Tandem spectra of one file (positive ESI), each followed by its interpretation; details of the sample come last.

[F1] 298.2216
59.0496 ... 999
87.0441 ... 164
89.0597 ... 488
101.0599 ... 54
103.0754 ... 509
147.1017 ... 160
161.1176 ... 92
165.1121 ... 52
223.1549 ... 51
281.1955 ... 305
Likely formula C13H28O6 ([M+NH4]+, ion C13H32NO6+). Class: Organooxygen compounds. (p = 1.00). Retention 119 s.
Chance of each structure for C13H28O6 [M+NH4]+: 9% COCCOCCCOCCOCCOCCOC (in silico); 3% OCCCOCCCOCCCOCCOCCO (in silico); 88% none of these
Fragment ions: 59.0496 = C3H7O+; 87.0441 = C4H7O2+; 89.0597 = C4H9O2+; 101.0599 = C5H9O2+; 103.0754 = C5H11O2+; 147.1017 = C7H15O3+; 161.1176 = C8H17O3+; 165.1121 = C7H17O4+; 223.1549 = C10H23O5+; 281.1955 = C13H29O6+

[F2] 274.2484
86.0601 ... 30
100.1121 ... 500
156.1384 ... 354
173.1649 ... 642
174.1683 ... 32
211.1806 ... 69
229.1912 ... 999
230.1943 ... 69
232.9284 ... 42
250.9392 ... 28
Likely formula C14H28N2O2 ([M+NH4]+, ion C14H32N3O2+). (p = 0.93). Retention 120 s.
Chance of each structure for C14H28N2O2 [M+NH4]+: 30% N-[6-(propanoylamino)hexyl]pentanamide, CCCCC(=O)NCCCCCCNC(=O)CC; 3% CCC(=O)NCCCCCCNC(=O)CC(C)C (in silico); 67% none of these
Fragment ions: 100.1121 = C6H14N+; 156.1384 = C9H18NO+; 173.1649 = C9H21N2O+; 211.1806 = C12H23N2O+; 229.1912 = C12H25N2O2+

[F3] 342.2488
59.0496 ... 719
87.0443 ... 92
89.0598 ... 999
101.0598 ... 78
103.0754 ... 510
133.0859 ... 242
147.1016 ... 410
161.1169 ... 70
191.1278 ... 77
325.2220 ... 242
Likely formula C15H32O7 ([M+NH4]+, ion C15H36NO7+). Class: Organooxygen compounds. (p = 1.00). Retention 127 s.
Chance of each structure for C15H32O7 [M+NH4]+: 11% CCOCCOCCOCCOCCOCCOCCOC; 8% COCCOCCCOCCOCCOCCOCCOC (in silico); 3% OCCCOCCCOCCCOCCOCCOCCO (in silico); 78% none of these
Fragment ions: 59.0496 = C3H7O+; 87.0443 = C4H7O2+; 89.0598 = C4H9O2+; 101.0598 = C5H9O2+; 103.0754 = C5H11O2+; 133.0859 = C6H13O3+; 147.1016 = C7H15O3+; 161.1169 = C8H17O3+; 325.2220 = C15H33O7+

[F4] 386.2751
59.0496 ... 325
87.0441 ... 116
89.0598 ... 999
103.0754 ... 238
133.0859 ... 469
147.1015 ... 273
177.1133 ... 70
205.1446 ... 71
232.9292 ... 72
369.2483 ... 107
Likely formula C17H36O8 ([M+NH4]+, ion C17H40NO8+). Class: Organooxygen compounds. (p = 0.99). Retention 133 s.
Fragment ions: 59.0496 = C3H7O+; 87.0441 = C4H7O2+; 89.0598 = C4H9O2+; 103.0754 = C5H11O2+; 133.0859 = C6H13O3+; 147.1015 = C7H15O3+; 205.1446 = C10H21O4+; 369.2483 = C17H37O8+

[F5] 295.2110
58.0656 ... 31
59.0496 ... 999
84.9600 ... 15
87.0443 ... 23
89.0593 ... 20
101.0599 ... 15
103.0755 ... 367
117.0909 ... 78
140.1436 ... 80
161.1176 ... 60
Likely formula C14H30O6 ([M+H]+, ion C14H31O6+). Class: Organooxygen compounds. (p = 0.98). Retention 134 s.
Chance of each structure for C14H30O6 [M+H]+: 8% COCCOCCCOCCCOCCOCCOC (in silico); 6% CC(O)COCC(C)OCCOC(C)COCC(C)O; 5% CC(O)COC(C)COCCOCC(C)OCC(C)O; 3% OCCCOCCCOCCCOCCOCCCO (in silico); 78% none of these
Fragment ions: 59.0496 = C3H7O+; 103.0755 = C5H11O2+; 117.0909 = C6H13O2+; 161.1176 = C8H17O3+

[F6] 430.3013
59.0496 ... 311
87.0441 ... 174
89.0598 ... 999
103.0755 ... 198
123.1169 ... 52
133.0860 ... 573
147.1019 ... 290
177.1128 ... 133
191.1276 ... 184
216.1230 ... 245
Composition C19H44NO9+; not identified further. Class: Organooxygen compounds. (p = 0.98). Retention 136 s.
Fragment ions: 59.0496 = C3H7O+; 87.0441 = C4H7O2+; 89.0598 = C4H9O2+; 103.0755 = C5H11O2+; 123.1169 = C9H15+; 133.0860 = C6H13O3+; 147.1019 = C7H15O3+; 177.1128 = C8H17O4+; 191.1276 = C9H19O4+; 216.1230 = C10H18NO4+

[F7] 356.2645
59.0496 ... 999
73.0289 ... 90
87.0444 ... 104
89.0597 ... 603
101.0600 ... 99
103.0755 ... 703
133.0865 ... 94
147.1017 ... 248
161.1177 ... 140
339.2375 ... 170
Likely formula C16H34O7 ([M+NH4]+, ion C16H38NO7+). Class: Organooxygen compounds. (p = 0.98). Retention 138 s.
Fragment ions: 59.0496 = C3H7O+; 73.0289 = C3H5O2+; 87.0444 = C4H7O2+; 89.0597 = C4H9O2+; 101.0600 = C5H9O2+; 103.0755 = C5H11O2+; 133.0865 = C6H13O3+; 147.1017 = C7H15O3+; 161.1177 = C8H17O3+; 339.2375 = C16H35O7+

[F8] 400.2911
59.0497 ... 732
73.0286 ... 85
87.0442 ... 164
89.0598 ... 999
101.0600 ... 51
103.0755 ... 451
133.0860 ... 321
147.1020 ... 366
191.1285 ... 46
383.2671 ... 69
Likely formula C18H38O8 ([M+NH4]+, ion C18H42NO8+). Class: Organooxygen compounds. (p = 0.98). Retention 143 s.
Fragment ions: 59.0497 = C3H7O+; 73.0286 = C3H5O2+; 87.0442 = C4H7O2+; 89.0598 = C4H9O2+; 101.0600 = C5H9O2+; 103.0755 = C5H11O2+; 133.0860 = C6H13O3+; 147.1020 = C7H15O3+; 191.1285 = C9H19O4+

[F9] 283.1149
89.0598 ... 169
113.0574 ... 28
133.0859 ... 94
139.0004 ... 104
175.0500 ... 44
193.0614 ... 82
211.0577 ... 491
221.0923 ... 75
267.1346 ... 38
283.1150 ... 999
Likely formula C12H20O6 ([M+Na]+, ion C12H20NaO6+). (p = 0.95). Retention 172 s.
Fragment ions: 89.0598 = C4H9O2+; 113.0574 = C4H10NaO2+; 133.0859 = C6H13O3+; 139.0004 = C4H4NaO4+; 211.0577 = C8H12NaO5+; 283.1150 = C12H20NaO6+ precursor

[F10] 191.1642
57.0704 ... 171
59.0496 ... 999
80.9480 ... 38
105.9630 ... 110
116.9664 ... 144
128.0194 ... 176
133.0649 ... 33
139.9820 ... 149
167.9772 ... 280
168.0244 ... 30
Likely formula C10H22O3 ([M+H]+, ion C10H23O3+). Class: Organooxygen compounds. (p = 0.99). Retention 176 s.
Chance of each structure for C10H22O3 [M+H]+: 21% 1-(1-butoxypropan-2-yloxy)propan-2-ol, CCCCOCC(C)OCC(C)O; 5% 3-(3-butoxypropoxy)propan-1-ol, CCCCOCCCOCCCO (in silico); 4% 2-(2-butoxypropoxy)propan-1-ol, CCCCOC(C)COC(C)CO; 70% none of these
Fragment ions: 57.0704 = C4H9+; 59.0496 = C3H7O+

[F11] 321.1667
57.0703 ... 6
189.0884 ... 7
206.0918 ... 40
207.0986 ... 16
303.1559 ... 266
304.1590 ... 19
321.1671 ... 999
Likely formula C16H26O5 ([M+Na]+, ion C16H26NaO5+). (p = 0.91). Retention 210 s.
Fragment ions: 207.0986 = C10H16NaO3+; 303.1559 = C16H24NaO4+; 321.1671 = C16H26NaO5+ precursor

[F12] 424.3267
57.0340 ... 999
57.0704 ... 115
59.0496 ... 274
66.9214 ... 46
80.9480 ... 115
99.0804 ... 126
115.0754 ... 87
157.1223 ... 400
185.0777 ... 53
Likely formula C21H42O7 ([M+NH4]+, ion C21H46NO7+). Class: Organooxygen compounds. (p = 0.95). Retention 224 s.
Chance of each structure for C21H42O7 [M+NH4]+: 48% C=CCOCC(C)OCC(C)OCC(C)OCC(C)OCC(C)OCC(C)O; 4% C=CCOC(C)COC(C)COC(C)COC(C)COC(C)COC(C)CO (in silico); 48% none of these
Fragment ions: 57.0340 = C3H5O+; 57.0704 = C4H9+; 59.0496 = C3H7O+; 99.0804 = C6H11O+; 115.0754 = C6H11O2+; 157.1223 = C9H17O2+

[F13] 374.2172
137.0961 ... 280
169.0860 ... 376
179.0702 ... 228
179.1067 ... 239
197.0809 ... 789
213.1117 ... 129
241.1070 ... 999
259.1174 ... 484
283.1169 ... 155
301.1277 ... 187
Likely formula C18H28O7 ([M+NH4]+, ion C18H32NO7+). (p = 0.99). Retention 226 s.
Fragment ions: 137.0961 = C9H13O+; 169.0860 = C9H13O3+; 179.0702 = C10H11O3+; 179.1067 = C11H15O2+; 197.0809 = C10H13O4+; 213.1117 = C11H17O4+; 241.1070 = C12H17O5+; 259.1174 = C12H19O6+; 301.1277 = C14H21O7+

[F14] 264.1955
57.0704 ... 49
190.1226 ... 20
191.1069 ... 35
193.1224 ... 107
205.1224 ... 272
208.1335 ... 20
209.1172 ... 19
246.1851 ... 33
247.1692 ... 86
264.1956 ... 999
Composition C16H26NO2+; not identified further. (p = 0.98). Retention 238 s.
Fragment ions: 57.0704 = C4H9+; 190.1226 = C12H16NO+; 191.1069 = C12H15O2+; 193.1224 = C12H17O2+; 205.1224 = C13H17O2+; 208.1335 = C12H18NO2+; 246.1851 = C16H24NO+; 247.1692 = C16H23O2+; 264.1956 = C16H26NO2+ precursor

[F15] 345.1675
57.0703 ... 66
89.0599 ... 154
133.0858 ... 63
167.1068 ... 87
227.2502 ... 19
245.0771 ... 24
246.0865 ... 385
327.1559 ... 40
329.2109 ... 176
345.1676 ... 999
Likely formula C18H26O5 ([M+Na]+, ion C18H26NaO5+). (p = 1.00). Retention 240 s.
Fragment ions: 57.0703 = C4H9+; 167.1068 = C10H15O2+; 246.0865 = C12H15NaO4+•; 327.1559 = C18H24NaO4+; 345.1676 = C18H26NaO5+ precursor

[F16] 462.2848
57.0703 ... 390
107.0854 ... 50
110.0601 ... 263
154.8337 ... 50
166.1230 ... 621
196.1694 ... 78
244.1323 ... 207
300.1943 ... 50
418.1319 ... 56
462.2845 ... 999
Composition C26H40NO6+; not identified further. (p = 0.97). Retention 247 s.
Fragment ions: 57.0703 = C4H9+; 107.0854 = C8H11+; 110.0601 = C6H8NO+; 166.1230 = C10H16NO+; 196.1694 = C12H22NO+; 244.1323 = C15H18NO2+; 300.1943 = C19H26NO2+; 462.2845 = C26H40NO6+ precursor

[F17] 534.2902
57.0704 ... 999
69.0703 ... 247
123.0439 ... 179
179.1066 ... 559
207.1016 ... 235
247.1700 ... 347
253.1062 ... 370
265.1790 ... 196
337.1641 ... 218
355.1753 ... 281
Likely formula C25H40O11 ([M+NH4]+, ion C25H44NO11+). Class: Carboxylic acids and derivatives. (p = 0.96). Retention 248 s.
Fragment ions: 57.0704 = C4H9+; 69.0703 = C5H9+; 123.0439 = C7H7O2+; 179.1066 = C11H15O2+; 207.1016 = C12H15O3+; 247.1700 = C16H23O2+; 253.1062 = C13H17O5+; 265.1790 = C16H25O3+; 355.1753 = C18H27O7+

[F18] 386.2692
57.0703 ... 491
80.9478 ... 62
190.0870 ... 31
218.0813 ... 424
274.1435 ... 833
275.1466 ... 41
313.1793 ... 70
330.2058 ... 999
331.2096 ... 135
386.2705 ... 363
Likely formula C24H35NO3 ([M+H]+, ion C24H36NO3+). (p = 0.96). Retention 250 s.
Fragment ions: 57.0703 = C4H9+; 218.0813 = C12H12NO3+; 274.1435 = C16H20NO3+; 313.1793 = C20H25O3+; 330.2058 = C20H28NO3+; 386.2705 = C24H36NO3+ precursor

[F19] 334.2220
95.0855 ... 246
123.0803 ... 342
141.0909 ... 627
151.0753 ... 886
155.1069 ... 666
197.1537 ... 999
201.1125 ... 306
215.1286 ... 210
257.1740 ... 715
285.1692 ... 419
Likely formula C16H28O6 ([M+NH4]+, ion C16H32NO6+). (p = 1.00). Retention 252 s.
Fragment ions: 95.0855 = C7H11+; 123.0803 = C8H11O+; 141.0909 = C8H13O2+; 151.0753 = C9H11O2+; 155.1069 = C9H15O2+; 197.1537 = C12H21O2+; 201.1125 = C10H17O4+; 215.1286 = C11H19O4+; 257.1740 = C14H25O4+; 285.1692 = C15H25O5+

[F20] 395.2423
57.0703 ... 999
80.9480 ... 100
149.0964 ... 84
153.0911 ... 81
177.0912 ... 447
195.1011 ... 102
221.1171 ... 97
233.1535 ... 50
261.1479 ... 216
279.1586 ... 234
Level 4: C22H35O6+. Retention 266 s.
Fragment ions: 57.0703 = C4H9+; 149.0964 = C10H13O+; 153.0911 = C9H13O2+; 177.0912 = C11H13O2+; 195.1011 = C11H15O3+; 221.1171 = C13H17O3+; 233.1535 = C15H21O2+; 261.1479 = C16H21O3+; 279.1586 = C16H23O4+

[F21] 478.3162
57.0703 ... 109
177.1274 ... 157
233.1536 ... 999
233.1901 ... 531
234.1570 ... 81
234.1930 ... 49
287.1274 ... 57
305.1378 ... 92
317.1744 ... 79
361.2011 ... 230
Likely formula C27H40O6 ([M+NH4]+, ion C27H44NO6+). (p = 0.98). Retention 276 s.
Fragment ions: 57.0703 = C4H9+; 177.1274 = C12H17O+; 233.1536 = C15H21O2+; 233.1901 = C16H25O+; 305.1378 = C17H21O5+; 317.1744 = C19H25O4+; 361.2011 = C21H29O5+

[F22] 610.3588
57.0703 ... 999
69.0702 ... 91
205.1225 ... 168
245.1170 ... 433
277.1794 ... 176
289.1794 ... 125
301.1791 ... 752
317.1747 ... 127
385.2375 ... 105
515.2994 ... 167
Likely formula C32H48O10 ([M+NH4]+, ion C32H52NO10+). (p = 0.94). Retention 281 s.
Fragment ions: 57.0703 = C4H9+; 69.0702 = C5H9+; 205.1225 = C13H17O2+; 245.1170 = C15H17O3+; 277.1794 = C17H25O3+; 289.1794 = C18H25O3+; 301.1791 = C19H25O3+; 317.1747 = C19H25O4+; 385.2375 = C24H33O4+; 515.2994 = C30H43O7+

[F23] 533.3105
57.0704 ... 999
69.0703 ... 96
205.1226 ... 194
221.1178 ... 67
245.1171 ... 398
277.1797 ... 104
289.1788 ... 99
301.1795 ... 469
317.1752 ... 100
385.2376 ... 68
Composition C30H45O8+; not identified further. Class: Prenol lipids. (p = 0.98). Retention 282 s.
Fragment ions: 57.0704 = C4H9+; 69.0703 = C5H9+; 205.1226 = C13H17O2+; 221.1178 = C13H17O3+; 245.1171 = C15H17O3+; 277.1797 = C17H25O3+; 289.1788 = C18H25O3+; 301.1795 = C19H25O3+; 317.1752 = C19H25O4+; 385.2376 = C24H33O4+

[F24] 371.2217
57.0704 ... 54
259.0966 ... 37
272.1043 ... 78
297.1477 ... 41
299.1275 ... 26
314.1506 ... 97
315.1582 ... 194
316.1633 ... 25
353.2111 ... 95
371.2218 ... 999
Composition C23H31O4+; not identified further. (p = 0.99). Retention 287 s.
Fragment ions: 57.0704 = C4H9+; 259.0966 = C15H15O4+; 272.1043 = C16H16O4+•; 297.1477 = C19H21O3+; 299.1275 = C18H19O4+; 314.1506 = C19H22O4+•; 315.1582 = C19H23O4+; 353.2111 = C23H29O3+; 371.2218 = C23H31O4+ precursor

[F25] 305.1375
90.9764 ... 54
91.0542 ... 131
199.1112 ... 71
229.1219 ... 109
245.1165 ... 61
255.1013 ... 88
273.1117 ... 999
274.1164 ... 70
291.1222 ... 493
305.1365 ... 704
Likely formula C17H20O5 ([M+H]+, ion C17H21O5+). (p = 0.93). Retention 287 s.
Chance of each structure for C17H20O5 [M+H]+: 16% COC1OC(=O)C=C2C1C=C1OC(=O)C3(C)CCCC2(C)C13; 84% none of these
Fragment ions: 91.0542 = C7H7+; 199.1112 = C14H15O+; 229.1219 = C15H17O2+; 245.1165 = C15H17O3+; 255.1013 = C16H15O3+; 273.1117 = C16H17O4+; 291.1222 = C16H19O5+; 305.1365 = C17H21O5+ precursor

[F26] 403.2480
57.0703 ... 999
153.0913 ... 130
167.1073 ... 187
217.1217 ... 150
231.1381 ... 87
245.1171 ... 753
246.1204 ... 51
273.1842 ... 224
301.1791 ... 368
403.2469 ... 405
Likely formula C24H34O5 ([M+H]+, ion C24H35O5+). (p = 0.83). Retention 289 s.
Fragment ions: 57.0703 = C4H9+; 153.0913 = C9H13O2+; 167.1073 = C10H15O2+; 217.1217 = C14H17O2+; 231.1381 = C15H19O2+; 245.1171 = C15H17O3+; 273.1842 = C18H25O2+; 301.1791 = C19H25O3+; 403.2469 = C24H35O5+ precursor

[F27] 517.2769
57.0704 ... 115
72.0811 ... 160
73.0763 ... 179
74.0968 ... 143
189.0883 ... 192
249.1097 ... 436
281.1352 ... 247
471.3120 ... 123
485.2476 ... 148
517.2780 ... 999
Likely formula C27H42O8 ([M+Na]+, ion C27H42NaO8+). This ion alone may not settle the call. (p = 0.90). Retention 291 s.
Fragment ions: 57.0704 = C4H9+; 189.0883 = C10H14NaO2+; 249.1097 = C12H18NaO4+; 281.1352 = C13H22NaO5+; 517.2780 = C27H42NaO8+ precursor

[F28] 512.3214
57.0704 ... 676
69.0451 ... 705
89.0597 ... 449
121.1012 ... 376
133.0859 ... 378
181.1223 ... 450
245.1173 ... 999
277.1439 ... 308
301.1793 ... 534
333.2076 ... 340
Likely formula C27H42O8 ([M+NH4]+, ion C27H46NO8+). (p = 0.97). Retention 291 s.
Fragment ions: 57.0704 = C4H9+; 121.1012 = C9H13+; 181.1223 = C11H17O2+; 245.1173 = C15H17O3+; 277.1439 = C16H21O4+; 333.2076 = C20H29O4+

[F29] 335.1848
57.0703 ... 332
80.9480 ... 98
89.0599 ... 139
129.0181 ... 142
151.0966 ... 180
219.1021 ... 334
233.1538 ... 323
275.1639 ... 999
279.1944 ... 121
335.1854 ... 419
Likely formula C19H26O5 ([M+H]+, ion C19H27O5+). (p = 0.97). Retention 292 s.
Chance of each structure for C19H26O5 [M+H]+: 17% COC(=O)C(=O)CC(=O)c1cc(C(C)(C)C)c(O)c(C(C)(C)C)c1 (in silico); 83% none of these
Fragment ions: 57.0703 = C4H9+; 129.0181 = C5H5O4+; 151.0966 = C6H15O4+; 219.1021 = C13H15O3+; 233.1538 = C15H21O2+; 275.1639 = C17H23O3+; 279.1944 = C17H27O3+; 335.1854 = C19H27O5+ precursor

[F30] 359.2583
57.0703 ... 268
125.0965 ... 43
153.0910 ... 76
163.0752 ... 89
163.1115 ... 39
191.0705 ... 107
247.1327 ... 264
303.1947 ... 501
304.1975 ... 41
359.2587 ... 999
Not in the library, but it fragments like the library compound (CC(C)(C)c1cc(C=C2CCOC2=O)cc(C(C)(C)C)c1O) offset by +56.0626 = +C4H8. Formula C23H34O3, [M+H]+. The scaffold is a hypothesis. Retention 303 s.
Fragment ions: 57.0703 = C4H9+; 163.0752 = C10H11O2+; 163.1115 = C11H15O+; 191.0705 = C11H11O3+; 247.1327 = C15H19O3+; 303.1947 = C19H27O3+; 359.2587 = C23H35O3+ precursor

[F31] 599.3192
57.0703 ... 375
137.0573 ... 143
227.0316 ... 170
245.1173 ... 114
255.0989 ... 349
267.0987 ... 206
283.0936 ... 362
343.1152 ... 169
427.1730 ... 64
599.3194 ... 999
Likely formula C32H48O9 ([M+Na]+, ion C32H48NaO9+). (p = 0.96). Retention 304 s.
Fragment ions: 57.0703 = C4H9+; 137.0573 = C6H10NaO2+; 227.0316 = C11H8NaO4+; 245.1173 = C15H17O3+; 255.0989 = C14H16NaO3+; 267.0987 = C15H16NaO3+; 283.0936 = C15H16NaO4+; 343.1152 = C17H20NaO6+; 427.1730 = C22H28NaO7+; 599.3194 = C32H48NaO9+ precursor

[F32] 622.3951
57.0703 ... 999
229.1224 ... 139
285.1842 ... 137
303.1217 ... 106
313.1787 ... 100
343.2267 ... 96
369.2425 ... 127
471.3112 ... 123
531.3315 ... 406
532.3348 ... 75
Likely formula C34H52O9 ([M+NH4]+, ion C34H56NO9+). (p = 0.98). Retention 305 s.
Fragment ions: 57.0703 = C4H9+; 229.1224 = C15H17O2+; 285.1842 = C19H25O2+; 303.1217 = C17H19O5+; 313.1787 = C20H25O3+; 343.2267 = C22H31O3+; 369.2425 = C24H33O3+; 471.3112 = C29H43O5+; 531.3315 = C31H47O7+

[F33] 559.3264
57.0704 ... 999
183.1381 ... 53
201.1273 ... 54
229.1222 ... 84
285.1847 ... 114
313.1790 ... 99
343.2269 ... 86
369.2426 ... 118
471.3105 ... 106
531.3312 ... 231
Composition C32H47O8+; not identified further. Class: Prenol lipids. (p = 0.97). Retention 305 s.
Fragment ions: 57.0704 = C4H9+; 183.1381 = C11H19O2+; 201.1273 = C14H17O+; 229.1222 = C15H17O2+; 285.1847 = C19H25O2+; 313.1790 = C20H25O3+; 343.2269 = C22H31O3+; 369.2426 = C24H33O3+; 471.3105 = C29H43O5+; 531.3312 = C31H47O7+

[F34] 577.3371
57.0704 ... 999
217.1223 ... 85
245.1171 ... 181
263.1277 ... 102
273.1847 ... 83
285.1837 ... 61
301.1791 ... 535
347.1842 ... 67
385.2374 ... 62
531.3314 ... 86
Composition C32H49O9+; not identified further. (p = 0.97). Retention 306 s.
Fragment ions: 57.0704 = C4H9+; 217.1223 = C14H17O2+; 245.1171 = C15H17O3+; 263.1277 = C15H19O4+; 273.1847 = C18H25O2+; 285.1837 = C19H25O2+; 301.1791 = C19H25O3+; 347.1842 = C20H27O5+; 385.2374 = C24H33O4+; 531.3314 = C31H47O7+

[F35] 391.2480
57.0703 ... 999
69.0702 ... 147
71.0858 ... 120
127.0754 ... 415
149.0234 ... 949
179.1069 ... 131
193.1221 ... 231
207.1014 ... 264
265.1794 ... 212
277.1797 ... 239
Composition C23H35O5+; not identified further. (p = 0.99). Retention 309 s.
Fragment ions: 57.0703 = C4H9+; 69.0702 = C5H9+; 71.0858 = C5H11+; 127.0754 = C7H11O2+; 149.0234 = C8H5O3+; 179.1069 = C11H15O2+; 193.1221 = C12H17O2+; 207.1014 = C12H15O3+; 265.1794 = C16H25O3+; 277.1797 = C17H25O3+

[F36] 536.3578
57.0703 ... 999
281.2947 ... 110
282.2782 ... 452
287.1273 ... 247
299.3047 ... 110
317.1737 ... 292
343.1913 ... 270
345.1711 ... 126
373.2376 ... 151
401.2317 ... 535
Composition C30H50NO7+; not identified further. (p = 0.92). Retention 315 s.
Fragment ions: 57.0703 = C4H9+; 282.2782 = C18H36NO+; 287.1273 = C17H19O4+; 317.1737 = C19H25O4+; 373.2376 = C23H33O4+

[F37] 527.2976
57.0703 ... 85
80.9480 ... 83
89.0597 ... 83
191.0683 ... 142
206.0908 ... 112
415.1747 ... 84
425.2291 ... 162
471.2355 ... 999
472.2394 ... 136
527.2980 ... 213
Likely formula C29H44O7 ([M+Na]+, ion C29H44NaO7+). (p = 0.90). Retention 323 s.
Fragment ions: 57.0703 = C4H9+; 191.0683 = C9H12NaO3+; 415.1747 = C21H28NaO7+; 425.2291 = C24H34NaO5+; 471.2355 = C25H36NaO7+; 527.2980 = C29H44NaO7+ precursor

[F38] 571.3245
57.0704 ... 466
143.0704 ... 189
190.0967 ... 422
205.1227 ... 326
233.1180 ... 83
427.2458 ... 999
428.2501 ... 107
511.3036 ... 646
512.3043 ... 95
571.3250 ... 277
Likely formula C31H48O8 ([M+Na]+, ion C31H48NaO8+). (p = 0.95). Retention 329 s.
Fragment ions: 57.0704 = C4H9+; 143.0704 = C7H11O3+; 205.1227 = C13H17O2+; 233.1180 = C14H17O3+; 511.3036 = C29H44NaO6+; 571.3250 = C31H48NaO8+ precursor

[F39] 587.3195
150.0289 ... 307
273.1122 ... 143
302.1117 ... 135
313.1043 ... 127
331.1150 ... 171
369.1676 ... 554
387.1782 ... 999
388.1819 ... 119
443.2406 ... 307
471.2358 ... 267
Likely formula C31H48O9 ([M+Na]+, ion C31H48NaO9+). (p = 0.97). Retention 337 s.
Fragment ions: 273.1122 = C16H17O4+; 302.1117 = C15H19NaO5+•; 313.1043 = C16H18NaO5+; 331.1150 = C16H20NaO6+; 369.1676 = C20H26NaO5+; 387.1782 = C20H28NaO6+; 471.2358 = C25H36NaO7+

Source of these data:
Source given for the study: environmental samples
Mass spectrometer: Q Exactive
Study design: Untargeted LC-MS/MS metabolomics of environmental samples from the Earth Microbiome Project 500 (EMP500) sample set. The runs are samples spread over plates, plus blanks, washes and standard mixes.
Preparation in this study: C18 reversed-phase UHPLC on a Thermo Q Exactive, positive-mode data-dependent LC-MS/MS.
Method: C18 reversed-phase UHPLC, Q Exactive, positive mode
Dataset: EMP 500 Metabolomics
